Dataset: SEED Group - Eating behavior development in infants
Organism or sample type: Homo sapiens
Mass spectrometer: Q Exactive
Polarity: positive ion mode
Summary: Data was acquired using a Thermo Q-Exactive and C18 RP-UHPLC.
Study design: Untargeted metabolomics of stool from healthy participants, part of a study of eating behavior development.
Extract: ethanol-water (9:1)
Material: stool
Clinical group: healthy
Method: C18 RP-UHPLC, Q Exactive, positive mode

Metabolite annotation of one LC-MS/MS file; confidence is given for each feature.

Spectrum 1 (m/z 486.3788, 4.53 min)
415.3210 100 C27H43O3+ (H9NO3 lost)
397.3104 60 C27H41O2+ (H11NO4 lost)
89.0597 46
253.1949 43 C19H25+
433.3320 39 C27H45O4+ (2 H2O + NH3 lost)
379.3006 26
159.1015 25 C8H15O3+
121.1013 24 C9H13+
95.0854 22 C7H11+
133.0857 22
Result: Ion C27H52NO6+, likely [M+NH4]+ of C27H48O6; structure open. Likely class: Steroids and steroid derivatives.

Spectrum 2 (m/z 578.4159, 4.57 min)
84.0809 100 C5H10N+
141.1022 72 C7H13N2O+
147.1127 64 C6H15N2O2+
130.0862 58 C6H12NO2+
204.1343 52 C8H18N3O3+
560.4060 29 C32H54N3O5+ (H2O lost)
578.4164 26 precursor
89.0597 21
133.0859 10
542.3950 8 C32H52N3O4+ (2 H2O lost)
Result: Ion C32H56N3O6+, likely [M+H]+ of C32H55N3O6; structure open. Likely class: Steroids and steroid derivatives.
Candidates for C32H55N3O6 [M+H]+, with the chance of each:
  CC(CCC(=O)NCC(=O)O)C1CCC2C3C(O)CC4CC(NC(CCCCN)C(=O)O)CCC4(C)C3CCC12C: 0.10
  CC(CCC(=O)NCC(=O)O)C1CCC2C3C(O)CC4CC(NCCCCC(N)C(=O)O)CCC4(C)C3CCC12C: 0.06
  CC(CCC(=O)NCC(=O)NC(CCCCN)C(=O)O)C1CCC2C3CC(O)C4CC(O)CCC4(C)C3CCC12C (in silico): 0.03
  something else: 0.81

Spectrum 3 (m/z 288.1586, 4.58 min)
203.0702 100 C12H11O3+ (C5H11N lost)
288.1589 61 precursor
137.0597 19 C8H9O2+
183.1743 8
112.0757 7 C6H10NO+
107.0855 5 C8H11+
204.0738 5
151.1114 5 C10H15O+
175.0754 5 C11H11O2+
84.0808 4 C5H10N+
Result: Composition C17H22NO3+; not identified further. Likely class: Phenols.

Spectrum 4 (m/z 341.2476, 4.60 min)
341.2468 100 precursor
105.0700 62 C8H9+
161.1324 55 C12H17+
149.0633 50
85.0285 47 C4H5O2+
281.1713 44
81.0701 42 C6H9+
95.0855 41 C7H11+
119.0854 41 C9H11+
93.0697 39 C7H9+
Result: Composition C23H33O2+; not identified further.

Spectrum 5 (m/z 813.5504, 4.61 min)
353.2477 100 C24H33O2+
335.2366 46 C24H31O+
371.2583 40 C24H35O3+
271.1690 28 C18H23O2+
389.2687 27 C24H37O4+
317.2260 19 C24H29+
253.1584 17 C18H21O+
235.1481 14 C18H19+
245.1536 14 C16H21O2+
354.2512 10
Result: Composition C48H77O10+; not identified further. Likely class: Steroids and steroid derivatives.
Candidates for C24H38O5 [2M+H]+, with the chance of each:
  3-alpha-7-beta-12-keto, CC(CCC(=O)O)C1CCC2C3C(O)CC4CC(O)CCC4(C)C3CC(=O)C12C: 0.30
  something else: 0.70
